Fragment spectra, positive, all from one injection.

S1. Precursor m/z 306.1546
+ [<5%]	288.142,246.135,233.077,215.111,196.097 [C10H14NO3+],171.065,153.054 [C8H9O3+],144.074,129.055,125.060 [C7H9O2+],111.044,107.966,98.061,90.977,69.907
++ [5-20%]	232.118 [C10H18NO5+ (loss of C3H6O2)],214.107 [C10H16NO4+ (loss of C3H8O3)],154.086 [C8H12NO2+],104.070 [C4H10NO2+],101.060 [C5H9O2+],87.044 [C4H7O2+]
+++ [>20%]	306.154 [C13H24NO7+ (precursor)],143.070 [C7H11O3+]
Formula only (level 4): C13H23NO7, [M+H]+. RT = 43 s

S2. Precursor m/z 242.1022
+ [<5%]	226.082,197.011,181.087,165.896,155.090,99.984,99.043,93.070,74.958,69.070 [C5H9+],57.070,51.909
++ [5-20%]	242.102 [C11H16NO5+ (precursor)],225.095,194.944,182.081 [C9H12NO3+ (loss of C2H4O2)],85.065 [C5H9O+],83.049 [C5H7O+],81.070 [C6H9+],71.086 [C5H11+]
+++ [>20%]	224.092 [C11H14NO4+ (loss of H2O)],154.086 [C8H12NO2+ (loss of C3H4O3)],129.055 [C6H9O3+],126.092 [C7H12NO+],111.044 [C6H7O2+],87.044 [C4H7O2+]
Ion C11H16NO5+, likely [M+H]+ of C11H15NO5; structure open. RT = 50 s

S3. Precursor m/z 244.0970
+ [<5%]	199.094,198.990,113.061 [C6H9O2+]
++ [5-20%]	220.907
+++ [>20%]	244.097 [C14H14NO3+ (precursor)],226.087 [C14H12NO2+ (loss of H2O)],198.091 [C13H12NO+ (loss of CH2O2)]
Ion C14H14NO3+, likely [M+H]+ of C14H13NO3; structure open. RT = 53 s

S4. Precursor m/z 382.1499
+ [<5%]	212.939,167.913,152.999,91.001,71.980
++ [5-20%]	365.142,337.110,300.086 [C16H14NO5+ (loss of C2H10O3)],293.121,151.099 [C9H13NO+•],138.055 [C7H8NO2+],121.064 [C8H9O+]
+++ [>20%]	382.149 [C18H24NO8+ (precursor)],364.140 [C18H22NO7+ (loss of H2O)],336.107 [C16H18NO7+ (loss of C2H6O)],292.117 [C15H18NO5+ (loss of C3H6O3)]
Ion C18H24NO8+, likely [M+H]+ of C18H23NO8; structure open. RT = 87 s

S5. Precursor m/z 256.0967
+ [<5%]	239.149,222.944,214.918,210.091,186.923,184.076,149.060,140.068,133.086,89.060
++ [5-20%]	250.939,239.089,232.928,213.110,204.933,176.938,158.928,84.960
+++ [>20%]	256.097 [C15H14NO3+ (precursor)],238.086 [C15H12NO2+ (loss of H2O)],212.107 [C14H14NO+ (loss of CO2)]
Ion C15H14NO3+, likely [M+H]+ of C15H13NO3; structure open. RT = 97 s

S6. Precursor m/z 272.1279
+ [<5%]	266.910,248.901,243.877,220.905,208.956,200.107 [C13H14NO+ (loss of C3H4O2)],199.094,196.940,192.911,174.900,172.112,146.094,84.960,52.034
++ [5-20%]	244.097 [C14H14NO3+ (loss of C2H4)],228.102 [C14H14NO2+ (loss of C2H4O)],227.091
+++ [>20%]	272.128 [C16H18NO3+ (precursor)],226.086 [C14H12NO2+ (loss of C2H6O)],198.091 [C13H12NO+ (loss of C3H6O2)]
The ion is C16H18NO3+. RT = 109 s

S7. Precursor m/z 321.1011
+ [<5%]	274.106,140.084,123.080 [C8H11O+],99.074,86.904
++ [5-20%]	292.116,255.125 [C14H15N4O+ (loss of H2O2S)],134.060 [C8H8NO+],108.045
+++ [>20%]	321.101 [C14H17N4O3S+ (precursor)],204.044 [C6H10N3O3S+],198.022 [C8H8NO3S+],124.087 [C6H10N3+]
Formula C14H16N4O3S, ion [M+H]+. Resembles N4-Acetylsulfamethazine (CC(O)=Nc1ccc(S(=O)(=O)Nc2nc(C)cc(C)n2)cc1) but not peak for peak; possibly an isomer. (Benzene and substituted derivatives). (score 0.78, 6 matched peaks). RT = 119 s

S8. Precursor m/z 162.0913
+ [<5%]	143.997,140.030,138.986,137.987,125.986,102.971,98.956,95.049
++ [5-20%]	116.966,80.945
+++ [>20%]	162.091 [C10H12NO+ (precursor)],139.982,105.034 [C7H5O+ (loss of C3H7N)],84.960
The ion is C10H12NO+. RT = 124 s

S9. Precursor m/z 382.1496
+ [<5%]	365.143,274.142,258.150 [C16H20NO2+],205.107,177.111
++ [5-20%]	339.164,320.150 [C17H22NO5+ (loss of CH2O3)],274.107 [C15H16NO4+],256.097 [C15H14NO3+],250.107 [C13H16NO4+],246.113 [C14H16NO3+],232.097 [C13H14NO3+],228.102 [C14H14NO2+],223.116,219.066 [C12H11O4+],218.117 [C13H16NO2+],212.107 [C14H14NO+],207.121,206.118 [C12H16NO2+],194.081 [C10H12NO3+]
+++ [>20%]	382.151 [C18H24NO8+ (precursor)],364.139 [C18H22NO7+ (loss of H2O)],338.160 [C17H24NO6+ (loss of CO2)],293.121,292.118 [C15H18NO5+ (loss of C3H6O3)],222.113 [C12H16NO3+],204.102 [C12H14NO2+],176.107 [C11H14NO+]
The ion is C18H24NO8+. RT = 133 s

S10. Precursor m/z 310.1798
+ [<5%]	282.076,204.094,189.146,156.011,141.070,140.846,94.131,50.025
++ [5-20%]	293.172,265.122 [C18H17O2+ (loss of C2H7N)],248.115,229.102 [C18H13+ (loss of C2H11NO2)],91.054 [C7H7+],89.060,73.029 [C3H5O2+],59.050 [C3H7O+]
+++ [>20%]	310.180 [C20H24NO2+ (precursor)],292.169 [C20H22NO+ (loss of H2O)],247.112 [C18H15O+ (loss of C2H9NO)],220.121,219.117 [C17H15+ (loss of C3H9NO2)],209.097 [C15H13O+],193.102 [C15H13+],88.076 [C4H10NO+],58.066 [C3H8N+]
Ion formula probably C20H24NO2+. RT = 150 s

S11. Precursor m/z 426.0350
+ [<5%]	385.047,367.039,357.037,311.016,275.060,248.056,232.929,93.058,92.049,90.977,68.050
++ [5-20%]	426.036 [C15H16N5O4S3+ (precursor)],330.029,247.053,183.092,157.015,156.081 [C11H10N+],116.028 [C3H6N3S+],108.045 [C6H6NO+]
+++ [>20%]	329.026 [C10H11N5O4S2+•],156.011 [C6H6NO2S+]
Ion C15H16N5O4S3+, likely [M+H]+ of C15H15N5O4S3; structure open. RT = 157 s.
Chance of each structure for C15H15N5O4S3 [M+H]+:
Cc1nnc(NS(=O)(=O)c2ccc(NS(=O)(=O)c3ccc(N)cc3)cc2)s1 (in silico): 22%
none of these: 78%

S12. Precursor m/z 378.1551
+ [<5%]	361.147,350.160,338.102,333.116,300.122,300.086,288.123,260.128,256.097,255.088,228.103,219.122,204.103,160.112
++ [5-20%]	360.144 [C19H22NO6+ (loss of H2O)],337.103,332.113 [C17H18NO6+ (loss of C2H6O)],286.108 [C16H16NO4+ (loss of C3H8O3)],218.117 [C13H16NO2+],217.107,188.107 [C12H14NO+]
+++ [>20%]	216.102 [C13H14NO2+]
The ion is C19H24NO7+. RT = 160 s

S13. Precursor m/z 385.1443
+ [<5%]	250.939,215.102,212.178,210.812,204.933,203.812,165.999,142.908,120.884,111.952,95.075,59.061,59.050
++ [5-20%]	319.168 [C18H19N6+ (loss of H2O2S)],262.064 [C12H12N3O2S+],214.917,201.122,199.106,124.087 [C6H10N3+]
+++ [>20%]	385.145 [C18H21N6O2S+ (precursor)],232.929,214.098 [C12H12N3O+],204.044,200.118 [C12H14N3+],198.103
Ion C18H21N6O2S+, likely [M+H]+ of C18H20N6O2S; structure open. RT = 173 s.
Chance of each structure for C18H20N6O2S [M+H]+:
Cc1cc(C)nc(Nc2ccc(S(=O)(=O)Nc3nc(C)cc(C)n3)cc2)n1 (in silico): 23%
none of these: 77%

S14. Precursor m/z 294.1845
+ [<5%]	249.127,219.112,206.105,204.093,192.089,179.085,178.078,156.089,141.070,129.070,118.073,106.073,92.058,90.977
++ [5-20%]	218.109,205.101 [C16H13+ (loss of C4H11NO)],191.086 [C15H11+],155.086 [C12H11+],58.066 [C3H8N+]
+++ [>20%]	294.185 [C20H24NO+ (precursor)],234.136,233.133 [C18H17+ (loss of C2H7NO)],117.070 [C9H9+],105.070 [C8H9+],91.054 [C7H7+]
The ion is C20H24NO+. RT = 180 s

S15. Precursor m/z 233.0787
+ [<5%]	228.960,210.951,176.937,129.070 [C10H9+],105.070 [C8H9+],88.022,84.960,73.029 [C3H5O2+]
++ [5-20%]	91.054 [C7H7+]
+++ [>20%]	233.079 [C11H14NaO4+ (precursor)]
Ion C11H14NaO4+, likely [M+Na]+ of C11H14O4; structure open. RT = 184 s

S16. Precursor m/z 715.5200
+ [<5%]	534.958,526.055,497.021,288.258,196.207,70.927,57.034 [C3H5O+]
++ [5-20%]	175.133 [C9H19O3+]
+++ [>20%]	117.091 [C6H13O2+],59.050 [C3H7O+]
PPG (12), CC(O)COC(C)COC(C)COC(C)COC(C)COC(C)COC(C)COC(C)COC(C)COC(C)COC(C)COC(C)CO; C36H74O13, [M+H]+. No standard was run. Class: Organooxygen compounds. RT = 232 s.
Chance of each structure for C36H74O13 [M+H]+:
PPG (12), CC(O)COC(C)COC(C)COC(C)COC(C)COC(C)COC(C)COC(C)COC(C)COC(C)COC(C)COC(C)CO: 95%
none of these: 5%

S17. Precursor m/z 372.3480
++ [5-20%]	355.321 [C22H43O3+ (loss of NH3)],354.337 [C22H44NO2+ (loss of H2O)],336.325 [C22H42NO+ (loss of 2 H2O)],220.935,149.133 [C11H17+],135.117 [C10H15+],125.133 [C9H17+],123.117 [C9H15+],121.101 [C9H13+],107.086 [C8H11+],93.070 [C7H9+],80.948,73.029 [C3H5O2+],67.055 [C5H7+]
+++ [>20%]	319.299 [C22H39O+ (loss of 2 H2O + NH3)],301.289 [C22H37+ (loss of H9NO3)],111.117 [C8H15+],109.101 [C8H13+],97.101 [C7H13+],95.086 [C7H11+],90.977,85.101 [C6H13+],83.086 [C6H11+],81.070 [C6H9+],71.086 [C5H11+],69.070 [C5H9+],57.071 [C4H9+],55.055 [C4H7+]
The ion is C22H46NO3+. RT = 259 s

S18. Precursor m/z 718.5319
++ [5-20%]	573.645,84.864,71.996,71.086 [C5H11+],57.071 [C4H9+]
+++ [>20%]	133.086 [C6H13O3+],89.060 [C4H9O2+]
Ion C35H76NO13+, likely [M+NH4]+ of C35H72O13; structure open. Class: Organooxygen compounds. RT = 261 s.
Chance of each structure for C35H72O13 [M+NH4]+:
CCCCCCCCCCCOCCOCCOCCOCCOCCOCCOCCOCCOCCOCCOCCOCCO: 48%
none of these: 52%

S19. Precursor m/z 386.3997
+ [<5%]	309.333,228.233 [C14H30NO+],167.082,133.958,130.023,57.071 [C4H9+]
+++ [>20%]	386.400 [C24H52NO2+ (precursor)],246.242 [C14H32NO2+]
The ion is C24H52NO2+. RT = 264 s.
Chance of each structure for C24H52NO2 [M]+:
didecyl-bis(2-hydroxyethyl)azanium, CCCCCCCCCC[N+](CCO)(CCO)CCCCCCCCCC: 30%
none of these: 70%

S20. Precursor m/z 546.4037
+ [<5%]	91.121
++ [5-20%]	540.796,529.374 [C29H53O8+ (loss of NH3)],403.235 [C20H35O8+],323.148,294.182,243.047,221.151,218.860,209.116 [C12H17O3+],177.112,165.091 [C10H13O2+],147.079 [C10H11O+],128.954,87.044 [C4H7O2+],80.948,64.978
+++ [>20%]	291.231 [C19H31O2+],247.205 [C17H27O+],133.086,121.065 [C8H9O+],89.060,85.101 [C6H13+],71.086 [C5H11+],57.070 [C4H9+]
Ion C29H56NO8+, likely [M+NH4]+ of C29H52O8; structure open. Class: Phenol ethers. RT = 269 s.
Chance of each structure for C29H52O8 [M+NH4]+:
CCCCCCCCCc1ccc(OCCOCCOCCOCCOCCOCCOCCO)cc1: 49%
CCCCCCC(C)(C)c1ccc(OCCOCCOCCOCCOCCOCCOCCO)cc1: 6%
CCC(C)CCC(CC)c1ccc(OCCOCCOCCOCCOCCOCCOCCO)cc1: 5%
CC(C)CCCCCCc1ccc(OCCOCCOCCOCCOCCOCCOCCO)cc1: 3%
none of these: 37%

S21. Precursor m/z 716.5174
+ [<5%]	53.024
++ [5-20%]	246.736,177.112 [C8H17O4+],177.018 [C9H5O4+],133.086 [C6H13O3+],90.977,85.101 [C6H13+],73.065 [C4H9O+],71.086 [C5H11+],64.978,57.070 [C4H9+]
+++ [>20%]	89.060 [C4H9O2+],73.029 [C3H5O2+]
Ion C35H74NO13+, likely [M+NH4]+ of C35H70O13; structure open. RT = 292 s.
Chance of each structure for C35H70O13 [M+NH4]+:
CCCCCCCCOCCOCCOCCOCCOCCOCCOCCOCCOCCOCCOCCC(=O)OC(C)(C)C: 8%
CCCCCCCCCCCCOCCOCCOCCOCCOCCOCCOCCOCCOCCOCCOCCC(=O)O: 3%
none of these: 89%

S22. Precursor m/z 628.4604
+ [<5%]	446.878,243.946,97.102 [C7H13+],90.977,87.044 [C4H7O2+],85.929,83.086 [C6H11+],80.948,64.978
++ [5-20%]	205.107 [C9H17O5+],117.091 [C6H13O2+],85.101 [C6H13+]
+++ [>20%]	133.086 [C6H13O3+],89.060 [C4H9O2+],73.029 [C3H5O2+],71.086 [C5H11+],57.070 [C4H9+]
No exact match. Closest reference: Polidocanol, CCCCCCCCCCCCOCCOCCOCCOCCOCCOCCOCCOCCOCCO ([M+NH4]+ 600.4681), shifted by +27.9949 (+CO). (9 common, 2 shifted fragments) That gives C31H62O11 ([M+NH4]+). The formula is firmer than the structure. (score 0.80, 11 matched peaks). RT = 294 s

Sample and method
Organism or sample type: Homo sapiens
Acquired on: Q Exactive
Study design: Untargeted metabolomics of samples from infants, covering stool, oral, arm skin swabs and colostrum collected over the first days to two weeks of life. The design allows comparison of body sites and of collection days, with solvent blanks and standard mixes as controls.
Sample metadata: extract: ethanol-water (9:1); method: C18 reverse phase, positive ESI, Q Exactive; run type: standard
